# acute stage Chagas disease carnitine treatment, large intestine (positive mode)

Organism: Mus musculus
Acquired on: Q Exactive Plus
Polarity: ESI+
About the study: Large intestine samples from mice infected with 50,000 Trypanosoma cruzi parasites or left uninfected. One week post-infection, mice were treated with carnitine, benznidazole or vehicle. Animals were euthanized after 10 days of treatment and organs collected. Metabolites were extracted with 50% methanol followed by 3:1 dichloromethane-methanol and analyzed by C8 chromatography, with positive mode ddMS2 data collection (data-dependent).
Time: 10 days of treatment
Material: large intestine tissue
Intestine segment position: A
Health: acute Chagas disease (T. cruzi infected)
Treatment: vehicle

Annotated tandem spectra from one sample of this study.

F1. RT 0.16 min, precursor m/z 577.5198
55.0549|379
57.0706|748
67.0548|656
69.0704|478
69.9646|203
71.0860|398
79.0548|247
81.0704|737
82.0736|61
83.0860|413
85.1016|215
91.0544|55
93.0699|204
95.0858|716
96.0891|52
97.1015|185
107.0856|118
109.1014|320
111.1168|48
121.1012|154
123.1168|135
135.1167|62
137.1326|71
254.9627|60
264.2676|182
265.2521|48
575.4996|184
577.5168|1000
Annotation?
Best ion formula, uncertain: C37H69O4+.
Peak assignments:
- 55.0549: C4H7+
- 57.0706: C4H9+
- 67.0548: C5H7+
- 69.0704: C5H9+
- 71.0860: C5H11+
- 79.0548: C6H7+
- 81.0704: C6H9+
- 83.0860: C6H11+
- 85.1016: C6H13+
- 91.0544: C7H7+
- 93.0699: C7H9+
- 95.0858: C7H11+
- 97.1015: C7H13+
- 107.0856: C8H11+
- 109.1014: C8H13+
- 111.1168: C8H15+
- 121.1012: C9H13+
- 123.1168: C9H15+
- 135.1167: C10H15+
- 137.1326: C10H17+
- 265.2521: C18H33O+
- 577.5168: C37H69O4+ precursor

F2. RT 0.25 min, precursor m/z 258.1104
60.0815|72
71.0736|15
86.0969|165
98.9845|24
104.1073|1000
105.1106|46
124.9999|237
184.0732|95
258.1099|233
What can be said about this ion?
Unknown.

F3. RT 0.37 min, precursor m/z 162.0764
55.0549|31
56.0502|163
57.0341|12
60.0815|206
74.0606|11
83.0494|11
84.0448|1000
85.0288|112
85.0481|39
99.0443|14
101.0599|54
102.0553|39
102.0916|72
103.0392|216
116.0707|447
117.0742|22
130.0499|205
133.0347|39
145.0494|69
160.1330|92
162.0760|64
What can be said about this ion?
Formula C6H11NO4, ion [M+H]+. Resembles Glutamic acid gamma methyl ester (COC(=O)CCC(N)C(=O)O) but not peak for peak; possibly an isomer.
Peak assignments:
- 56.0502: C3H6N+
- 57.0341: C3H5O+
- 84.0448: C4H6NO+ (loss of C2H6O3)
- 85.0288: C4H5O2+ (loss of C2H7NO2)
- 99.0443: C5H7O2+ (loss of CH5NO2)
- 102.0553: C4H8NO2+ (loss of C2H4O2)
- 103.0392: C4H7O3+ (loss of C2H5NO)
- 116.0707: C5H10NO2+ (loss of CH2O2)
- 130.0499: C5H8NO3+ (loss of CH4O)
- 145.0494: C6H9O4+ (loss of NH3)
- 162.0760: C6H12NO4+ precursor

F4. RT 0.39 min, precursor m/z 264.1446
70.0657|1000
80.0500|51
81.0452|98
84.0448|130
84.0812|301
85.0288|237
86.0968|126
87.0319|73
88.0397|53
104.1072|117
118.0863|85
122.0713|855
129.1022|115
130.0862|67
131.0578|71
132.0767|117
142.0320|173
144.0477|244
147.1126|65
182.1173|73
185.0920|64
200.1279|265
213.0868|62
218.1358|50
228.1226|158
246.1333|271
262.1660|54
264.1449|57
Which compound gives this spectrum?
Ion formula C11H22NO6+; adduct and structure open. Confidence 0.97.
Peak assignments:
- 70.0657: C4H8N+
- 80.0500: C5H6N+
- 84.0448: C4H6NO+
- 84.0812: C5H10N+
- 85.0288: C4H5O2+
- 86.0968: C5H12N+
- 88.0397: C3H6NO2+
- 104.1072: C5H14NO+
- 118.0863: C5H12NO2+
- 130.0862: C6H12NO2+
- 182.1173: C10H16NO2+ (loss of CH6O4)
- 200.1279: C10H18NO3+ (loss of CH2O2 + H2O)
- 228.1226: C11H18NO4+ (loss of 2 H2O)
- 246.1333: C11H20NO5+ (loss of H2O)
- 264.1449: C11H22NO6+ precursor

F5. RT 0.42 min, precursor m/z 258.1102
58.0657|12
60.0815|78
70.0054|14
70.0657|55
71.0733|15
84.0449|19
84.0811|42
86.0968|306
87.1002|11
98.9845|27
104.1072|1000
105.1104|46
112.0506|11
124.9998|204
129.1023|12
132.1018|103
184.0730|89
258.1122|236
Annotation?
Unassigned.

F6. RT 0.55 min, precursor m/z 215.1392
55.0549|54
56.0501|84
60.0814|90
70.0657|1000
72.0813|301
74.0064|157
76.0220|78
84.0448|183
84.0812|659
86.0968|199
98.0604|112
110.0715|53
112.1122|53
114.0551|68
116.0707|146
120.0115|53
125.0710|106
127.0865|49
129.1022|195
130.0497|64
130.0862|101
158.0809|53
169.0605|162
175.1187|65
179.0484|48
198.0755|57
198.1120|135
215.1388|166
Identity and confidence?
C10H19N2O3+; most likely C10H18N2O3 as [M+H]+. No structure assigned. Class: Carboxylic acids and derivatives. Confidence 0.91.
Peak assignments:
- 55.0549: C4H7+
- 56.0501: C3H6N+
- 60.0814: C3H10N+
- 70.0657: C4H8N+
- 72.0813: C4H10N+
- 84.0448: C4H6NO+
- 84.0812: C5H10N+
- 86.0968: C5H12N+
- 98.0604: C5H8NO+
- 112.1122: C7H14N+
- 114.0551: C5H8NO2+
- 116.0707: C5H10NO2+ (loss of C5H9NO)
- 125.0710: C6H9N2O+ (loss of C4H10O2)
- 127.0865: C6H11N2O+ (loss of C4H8O2)
- 129.1022: C6H13N2O+ (loss of C4H6O2)
- 130.0497: C5H8NO3+ (loss of C5H11N)
- 130.0862: C6H12NO2+ (loss of C4H7NO)
- 158.0809: C7H12NO3+ (loss of C3H7N)
- 198.1120: C10H16NO3+ (loss of NH3)
- 215.1388: C10H19N2O3+ precursor

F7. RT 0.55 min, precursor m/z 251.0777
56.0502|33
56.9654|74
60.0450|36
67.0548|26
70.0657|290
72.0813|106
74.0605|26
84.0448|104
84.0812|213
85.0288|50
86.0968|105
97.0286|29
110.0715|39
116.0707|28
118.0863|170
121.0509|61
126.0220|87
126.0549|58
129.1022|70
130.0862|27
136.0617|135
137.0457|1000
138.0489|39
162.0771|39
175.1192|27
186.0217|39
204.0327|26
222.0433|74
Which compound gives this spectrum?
Ion formula C10H11N4O4+; adduct and structure open. Another ion of the same compound would help confirm this. Confidence 0.96.
Peak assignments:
- 70.0657: C4H8N+
- 84.0448: C4H6NO+
- 85.0288: C4H5O2+
- 121.0509: C5H5N4+
- 126.0549: C6H8NO2+
- 137.0457: C5H5N4O+

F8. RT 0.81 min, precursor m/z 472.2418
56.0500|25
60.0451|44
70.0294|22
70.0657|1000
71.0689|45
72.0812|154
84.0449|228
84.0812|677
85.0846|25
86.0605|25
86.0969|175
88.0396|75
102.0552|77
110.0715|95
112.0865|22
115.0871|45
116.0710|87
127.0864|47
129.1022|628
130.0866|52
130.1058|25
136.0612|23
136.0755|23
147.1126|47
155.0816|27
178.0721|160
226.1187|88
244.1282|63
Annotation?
Ion formula C20H34N5O8+; adduct and structure open. Confidence 0.95.
Peak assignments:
- 60.0451: C2H6NO+
- 70.0657: C4H8N+
- 72.0812: C4H10N+
- 84.0449: C4H6NO+
- 84.0812: C5H10N+
- 86.0969: C5H12N+
- 88.0396: C3H6NO2+
- 102.0552: C4H8NO2+
- 110.0715: C5H8N3+
- 115.0871: C5H11N2O+
- 116.0710: C5H10NO2+
- 127.0864: C6H11N2O+
- 129.1022: C6H13N2O+
- 130.0866: C6H12NO2+
- 147.1126: C6H15N2O2+
- 226.1187: C10H16N3O3+

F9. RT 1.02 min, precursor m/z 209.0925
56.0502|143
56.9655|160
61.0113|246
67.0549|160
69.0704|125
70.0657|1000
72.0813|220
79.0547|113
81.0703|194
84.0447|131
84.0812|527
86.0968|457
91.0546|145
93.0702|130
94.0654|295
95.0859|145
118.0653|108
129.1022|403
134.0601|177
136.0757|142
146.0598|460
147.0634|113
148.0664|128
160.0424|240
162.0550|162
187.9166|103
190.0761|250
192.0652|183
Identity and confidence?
Best ion formula, uncertain: C10H13N2O3+. Confidence 0.84.
Peak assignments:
- 56.0502: C3H6N+
- 67.0549: C5H7+
- 69.0704: C5H9+
- 70.0657: C4H8N+
- 72.0813: C4H10N+
- 79.0547: C6H7+
- 81.0703: C6H9+
- 84.0447: C4H6NO+
- 84.0812: C5H10N+
- 91.0546: C7H7+
- 93.0702: C7H9+
- 94.0654: C6H8N+
- 95.0859: C7H11+
- 118.0653: C8H8N+ (loss of C2H5NO3)
- 134.0601: C8H8NO+ (loss of C2H5NO2)
- 136.0757: C8H10NO+ (loss of C2H3NO2)
- 146.0598: C9H8NO+ (loss of CH5NO2)
- 162.0550: C9H8NO2+ (loss of CH5NO)
- 192.0652: C10H10NO3+ (loss of NH3)
Ranked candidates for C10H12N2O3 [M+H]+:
- Kynurenine, Nc1ccccc1C(=O)CC(N)C(=O)O 0.25
- none of these 0.75

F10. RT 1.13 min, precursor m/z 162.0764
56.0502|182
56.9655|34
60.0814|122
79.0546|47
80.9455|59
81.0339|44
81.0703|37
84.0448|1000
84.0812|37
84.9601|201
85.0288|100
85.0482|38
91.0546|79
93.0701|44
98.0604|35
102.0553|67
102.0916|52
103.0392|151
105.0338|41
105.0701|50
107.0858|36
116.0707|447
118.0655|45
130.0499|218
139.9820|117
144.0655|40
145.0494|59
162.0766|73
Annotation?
[M+H]+ of C6H11NO4. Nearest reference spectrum Glutamic acid gamma methyl ester, C(=O)(CCC(N)C(=O)O)OC; the fit is partial, so an isomer is as likely.
Peak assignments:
- 56.0502: C3H6N+
- 84.0448: C4H6NO+ (loss of C2H6O3)
- 85.0288: C4H5O2+ (loss of C2H7NO2)
- 98.0604: C5H8NO+ (loss of CH2O2 + H2O)
- 102.0553: C4H8NO2+ (loss of C2H4O2)
- 103.0392: C4H7O3+ (loss of C2H5NO)
- 116.0707: C5H10NO2+ (loss of CH2O2)
- 130.0499: C5H8NO3+ (loss of CH4O)
- 144.0655: C6H10NO3+ (loss of H2O)
- 145.0494: C6H9O4+ (loss of NH3)
- 162.0766: C6H12NO4+ precursor

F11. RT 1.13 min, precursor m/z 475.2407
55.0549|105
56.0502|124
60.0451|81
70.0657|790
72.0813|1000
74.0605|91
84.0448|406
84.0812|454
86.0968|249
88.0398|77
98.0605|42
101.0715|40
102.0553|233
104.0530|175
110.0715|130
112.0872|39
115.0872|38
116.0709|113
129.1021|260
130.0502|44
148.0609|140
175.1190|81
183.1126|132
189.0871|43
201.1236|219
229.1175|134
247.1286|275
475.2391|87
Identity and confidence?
C20H35N4O9+; most likely C20H34N4O9 as [M+H]+. No structure assigned. Confidence 0.97.
Peak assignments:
- 55.0549: C4H7+
- 56.0502: C3H6N+
- 60.0451: C2H6NO+
- 70.0657: C4H8N+
- 72.0813: C4H10N+
- 74.0605: C3H8NO+
- 84.0448: C4H6NO+
- 84.0812: C5H10N+
- 86.0968: C5H12N+
- 88.0398: C3H6NO2+
- 98.0605: C5H8NO+
- 101.0715: C4H9N2O+
- 102.0553: C4H8NO2+
- 110.0715: C5H8N3+
- 116.0709: C5H10NO2+
- 129.1021: C6H13N2O+
- 130.0502: C5H8NO3+
- 148.0609: C5H10NO4+
- 175.1190: C6H15N4O2+
- 183.1126: C9H15N2O2+
- 189.0871: C7H13N2O4+
- 201.1236: C9H17N2O3+
- 247.1286: C10H19N2O5+
- 475.2391: C20H35N4O9+ precursor

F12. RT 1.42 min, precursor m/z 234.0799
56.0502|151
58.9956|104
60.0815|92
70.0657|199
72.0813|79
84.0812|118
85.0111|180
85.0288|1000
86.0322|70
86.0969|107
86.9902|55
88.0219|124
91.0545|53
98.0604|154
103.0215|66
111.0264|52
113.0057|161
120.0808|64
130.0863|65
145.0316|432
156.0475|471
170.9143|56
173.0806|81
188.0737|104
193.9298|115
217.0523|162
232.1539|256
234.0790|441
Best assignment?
Best ion formula, uncertain: C9H16NO4S+. Confidence 0.54.
Peak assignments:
- 56.0502: C3H6N+
- 58.9956: C2H3S+
- 60.0815: C3H10N+
- 70.0657: C4H8N+
- 72.0813: C4H10N+
- 84.0812: C5H10N+
- 85.0111: C4H5S+
- 85.0288: C4H5O2+
- 86.0969: C5H12N+
- 86.9902: C3H3OS+
- 88.0219: C3H6NS+
- 91.0545: C7H7+
- 98.0604: C5H8NO+
- 103.0215: C4H7OS+
- 111.0264: C6H7S+
- 113.0057: C5H5OS+
- 120.0808: C8H10N+
- 130.0863: C6H12NO2+
- 145.0316: C6H9O2S+ (loss of C3H7NO2)
- 156.0475: C7H10NOS+ (loss of C2H6O3)
- 173.0806: C8H13O4+ (loss of CH3NS)
- 188.0737: C8H14NO2S+ (loss of CH2O2)
- 217.0523: C9H13O4S+ (loss of NH3)
- 234.0790: C9H16NO4S+ precursor

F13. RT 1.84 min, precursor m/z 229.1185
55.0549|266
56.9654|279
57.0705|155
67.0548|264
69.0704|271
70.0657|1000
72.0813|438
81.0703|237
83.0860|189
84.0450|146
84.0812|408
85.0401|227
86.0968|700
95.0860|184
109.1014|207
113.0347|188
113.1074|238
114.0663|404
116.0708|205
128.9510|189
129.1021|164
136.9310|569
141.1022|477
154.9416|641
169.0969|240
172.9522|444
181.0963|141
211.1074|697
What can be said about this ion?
C10H17N2O4+; most likely C10H16N2O4 as [M+H]+. No structure assigned. Confidence 0.93.
Peak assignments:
- 55.0549: C4H7+
- 57.0705: C4H9+
- 67.0548: C5H7+
- 69.0704: C5H9+
- 70.0657: C4H8N+
- 72.0813: C4H10N+
- 81.0703: C6H9+
- 83.0860: C6H11+
- 84.0450: C4H6NO+
- 84.0812: C5H10N+
- 85.0401: C3H5N2O+
- 86.0968: C5H12N+
- 95.0860: C7H11+
- 109.1014: C8H13+
- 113.0347: C4H5N2O2+
- 113.1074: C6H13N2+
- 116.0708: C5H10NO2+
- 129.1021: C6H13N2O+
- 141.1022: C7H13N2O+ (loss of C3H4O3)
- 169.0969: C8H13N2O2+ (loss of C2H4O2)
- 211.1074: C10H15N2O3+ (loss of H2O)
Ranked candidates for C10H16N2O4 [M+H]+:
- CC(C)CC1NC(=O)C(CC(=O)O)NC1=O 0.15
- 2-(5-butan-2-yl-3,6-dioxopiperazin-2-yl)acetic acid, CCC(C)C1NC(=O)C(CC(=O)O)NC1=O (in silico) 0.05
- none of these 0.80

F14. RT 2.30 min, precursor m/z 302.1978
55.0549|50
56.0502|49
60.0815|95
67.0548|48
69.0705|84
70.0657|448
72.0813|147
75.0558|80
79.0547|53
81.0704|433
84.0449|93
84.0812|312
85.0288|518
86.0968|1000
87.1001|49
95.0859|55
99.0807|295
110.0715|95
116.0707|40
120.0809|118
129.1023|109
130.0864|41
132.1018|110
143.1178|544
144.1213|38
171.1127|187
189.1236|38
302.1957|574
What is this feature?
Lipid: CAR 8:1;O (C15H27NO5, [M+H]+). The places of the oxygens and of any double bond are not determined.
Peak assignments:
- 55.0549: C4H7+
- 56.0502: C3H6N+
- 60.0815: C3H10N+
- 67.0548: C5H7+
- 69.0705: C5H9+
- 70.0657: C4H8N+
- 72.0813: C4H10N+
- 79.0547: C6H7+
- 81.0704: C6H9+
- 84.0449: C4H6NO+
- 84.0812: C5H10N+
- 85.0288: C4H5O2+
- 86.0968: C5H12N+
- 95.0859: C7H11+
- 99.0807: C6H11O+
- 120.0809: C8H10N+
- 130.0864: C6H12NO2+
- 132.1018: C6H14NO2+
- 302.1957: C15H28NO5+ precursor

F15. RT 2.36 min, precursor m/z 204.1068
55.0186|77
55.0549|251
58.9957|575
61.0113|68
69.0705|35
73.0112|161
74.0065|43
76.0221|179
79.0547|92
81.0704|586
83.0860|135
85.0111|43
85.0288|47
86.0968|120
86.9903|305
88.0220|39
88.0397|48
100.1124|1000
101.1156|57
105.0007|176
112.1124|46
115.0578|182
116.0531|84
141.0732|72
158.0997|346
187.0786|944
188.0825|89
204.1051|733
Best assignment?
C9H18NO2S+; most likely C9H17NO2S as [M+H]+. No structure assigned. Class: Carboxylic acids and derivatives. Confidence 1.00.
Peak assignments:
- 55.0186: C3H3O+
- 55.0549: C4H7+
- 58.9957: C2H3S+
- 61.0113: C2H5S+
- 73.0112: C3H5S+
- 74.0065: C2H4NS+
- 76.0221: C2H6NS+
- 79.0547: C6H7+
- 81.0704: C6H9+
- 83.0860: C6H11+
- 85.0111: C4H5S+
- 85.0288: C4H5O2+
- 86.0968: C5H12N+
- 86.9903: C3H3OS+
- 88.0397: C3H6NO2+
- 100.1124: C6H14N+
- 105.0007: C3H5O2S+ (loss of C6H13N)
- 112.1124: C7H14N+ (loss of C2H4O2S)
- 115.0578: C6H11S+ (loss of C3H7NO2)
- 116.0531: C5H10NS+ (loss of C4H8O2)
- 141.0732: C8H13S+ (loss of CH5NO2)
- 158.0997: C8H16NS+ (loss of CH2O2)
- 187.0786: C9H15O2S+ (loss of NH3)
- 204.1051: C9H18NO2S+ precursor
Ranked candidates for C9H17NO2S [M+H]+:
- 2-pentyl-1,3-thiazolidine-4-carboxylic acid, CCCCCC1NC(C(=O)O)CS1 0.27
- 2-pentan-2-yl-1,3-thiazolidine-4-carboxylic acid, CCCC(C)C1NC(C(=O)O)CS1 0.12
- CC(C)CCC1NC(C(=O)O)CS1 (in silico) 0.04
- CCC(C)CC1NC(C(=O)O)CS1 (in silico) 0.03
- none of these 0.54

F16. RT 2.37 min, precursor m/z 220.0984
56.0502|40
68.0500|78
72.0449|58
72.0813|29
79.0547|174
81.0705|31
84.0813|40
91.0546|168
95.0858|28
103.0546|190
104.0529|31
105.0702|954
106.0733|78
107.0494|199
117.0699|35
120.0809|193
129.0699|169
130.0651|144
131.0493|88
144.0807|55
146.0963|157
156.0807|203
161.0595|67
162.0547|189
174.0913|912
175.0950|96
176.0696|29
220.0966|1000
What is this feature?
Ion formula C12H14NO3+; adduct and structure open. Class: Carboxylic acids and derivatives. Confidence 0.99.
Peak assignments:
- 56.0502: C3H6N+
- 68.0500: C4H6N+
- 72.0449: C3H6NO+
- 79.0547: C6H7+
- 84.0813: C5H10N+
- 91.0546: C7H7+
- 103.0546: C8H7+
- 105.0702: C8H9+
- 107.0494: C7H7O+
- 120.0809: C8H10N+
- 129.0699: C10H9+ (loss of C2H5NO3)
- 130.0651: C9H8N+ (loss of C3H6O3)
- 131.0493: C9H7O+ (loss of C3H7NO2)
- 144.0807: C10H10N+ (loss of C2H4O3)
- 146.0963: C10H12N+ (loss of C2H2O3)
- 156.0807: C11H10N+ (loss of CH2O2 + H2O)
- 161.0595: C10H9O2+ (loss of C2H5NO)
- 162.0547: C9H8NO2+ (loss of C3H6O)
- 174.0913: C11H12NO+ (loss of CH2O2)
- 220.0966: C12H14NO3+ precursor

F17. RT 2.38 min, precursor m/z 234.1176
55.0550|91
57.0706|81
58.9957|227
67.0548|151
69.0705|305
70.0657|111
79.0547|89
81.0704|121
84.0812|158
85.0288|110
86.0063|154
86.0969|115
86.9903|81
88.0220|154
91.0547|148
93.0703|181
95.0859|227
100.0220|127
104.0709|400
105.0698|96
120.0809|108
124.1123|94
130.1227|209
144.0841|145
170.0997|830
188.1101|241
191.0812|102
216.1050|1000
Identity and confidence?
C10H20NO3S+; most likely C10H19NO3S as [M+H]+. No structure assigned. Class: Carboxylic acids and derivatives. Confidence 0.95.
Peak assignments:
- 55.0550: C4H7+
- 57.0706: C4H9+
- 58.9957: C2H3S+
- 67.0548: C5H7+
- 69.0705: C5H9+
- 70.0657: C4H8N+
- 79.0547: C6H7+
- 81.0704: C6H9+
- 84.0812: C5H10N+
- 85.0288: C4H5O2+
- 86.0063: C3H4NS+
- 86.0969: C5H12N+
- 86.9903: C3H3OS+
- 88.0220: C3H6NS+
- 91.0547: C7H7+
- 93.0703: C7H9+
- 95.0859: C7H11+
- 100.0220: C4H6NS+
- 104.0709: C4H10NO2+
- 105.0698: C8H9+
- 120.0809: C8H10N+
- 124.1123: C8H14N+
- 130.1227: C7H16NO+
- 144.0841: C7H14NS+ (loss of C3H6O3)
- 170.0997: C9H16NS+ (loss of CH2O2 + H2O)
- 188.1101: C9H18NOS+ (loss of CH2O2)
- 216.1050: C10H18NO2S+ (loss of H2O)
Ranked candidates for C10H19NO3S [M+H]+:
- CCCCCC(O)C1NC(C(=O)O)CS1 (in silico) 0.16
- CCCCC(O)CC1NC(C(=O)O)CS1 (in silico) 0.03
- none of these 0.81

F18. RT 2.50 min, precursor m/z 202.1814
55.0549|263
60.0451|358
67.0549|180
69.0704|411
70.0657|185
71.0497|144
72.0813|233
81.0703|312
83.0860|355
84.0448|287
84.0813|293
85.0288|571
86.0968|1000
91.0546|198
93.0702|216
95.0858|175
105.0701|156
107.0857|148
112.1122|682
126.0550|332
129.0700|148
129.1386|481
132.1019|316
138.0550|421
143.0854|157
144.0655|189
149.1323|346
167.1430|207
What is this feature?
Ion formula C11H24NO2+; adduct and structure open. Confidence 0.92.
Peak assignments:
- 55.0549: C4H7+
- 60.0451: C2H6NO+
- 67.0549: C5H7+
- 69.0704: C5H9+
- 70.0657: C4H8N+
- 71.0497: C4H7O+
- 72.0813: C4H10N+
- 81.0703: C6H9+
- 83.0860: C6H11+
- 84.0448: C4H6NO+
- 84.0813: C5H10N+
- 85.0288: C4H5O2+
- 86.0968: C5H12N+
- 91.0546: C7H7+
- 93.0702: C7H9+
- 95.0858: C7H11+
- 105.0701: C8H9+ (loss of C3H15NO2)
- 107.0857: C8H11+ (loss of C3H13NO2)
- 112.1122: C7H14N+ (loss of C4H10O2)
- 132.1019: C6H14NO2+ (loss of C5H10)
- 149.1323: C11H17+ (loss of 2 H2O + NH3)
- 167.1430: C11H19O+ (loss of H2O + NH3)

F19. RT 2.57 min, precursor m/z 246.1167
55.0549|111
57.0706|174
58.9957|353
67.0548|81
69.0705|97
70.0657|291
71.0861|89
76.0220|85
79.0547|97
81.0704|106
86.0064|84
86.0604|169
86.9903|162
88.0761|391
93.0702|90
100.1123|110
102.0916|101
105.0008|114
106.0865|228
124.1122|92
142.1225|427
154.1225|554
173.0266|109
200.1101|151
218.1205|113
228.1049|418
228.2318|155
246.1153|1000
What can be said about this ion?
Ion formula C11H20NO3S+; adduct and structure open. Class: Carboxylic acids and derivatives. Confidence 0.92.
Peak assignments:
- 55.0549: C4H7+
- 57.0706: C4H9+
- 58.9957: C2H3S+
- 67.0548: C5H7+
- 69.0705: C5H9+
- 70.0657: C4H8N+
- 71.0861: C5H11+
- 76.0220: C2H6NS+
- 79.0547: C6H7+
- 81.0704: C6H9+
- 86.0064: C3H4NS+
- 86.0604: C4H8NO+
- 86.9903: C3H3OS+
- 88.0761: C4H10NO+
- 93.0702: C7H9+
- 100.1123: C6H14N+
- 102.0916: C5H12NO+
- 105.0008: C3H5O2S+
- 106.0865: C4H12NO2+
- 124.1122: C8H14N+
- 142.1225: C8H16NO+
- 154.1225: C9H16NO+ (loss of C2H4O2S)
- 173.0266: C7H9O3S+ (loss of C4H11N)
- 200.1101: C10H18NOS+ (loss of CH2O2)
- 218.1205: C10H20NO2S+ (loss of CO)
- 228.1049: C11H18NO2S+ (loss of H2O)
- 246.1153: C11H20NO3S+ precursor
Ranked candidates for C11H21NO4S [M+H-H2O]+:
- CCCCCCC(O)C(=O)NC(CS)C(=O)O (in silico) 0.08
- CCCCCC(O)CC(=O)NC(CS)C(=O)O (in silico) 0.03
- none of these 0.89

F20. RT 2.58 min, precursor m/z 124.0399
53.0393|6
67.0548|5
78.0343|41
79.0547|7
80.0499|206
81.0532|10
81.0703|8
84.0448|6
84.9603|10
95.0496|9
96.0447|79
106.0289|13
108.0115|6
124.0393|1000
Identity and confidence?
Ion formula C6H6NO2+; adduct and structure open. Class: Pyridines and derivatives. Confidence 1.00.
Peak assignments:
- 78.0343: C5H4N+ (loss of CH2O2)
- 80.0499: C5H6N+ (loss of CO2)
- 96.0447: C5H6NO+ (loss of CO)
- 106.0289: C6H4NO+ (loss of H2O)
- 124.0393: C6H6NO2+ precursor
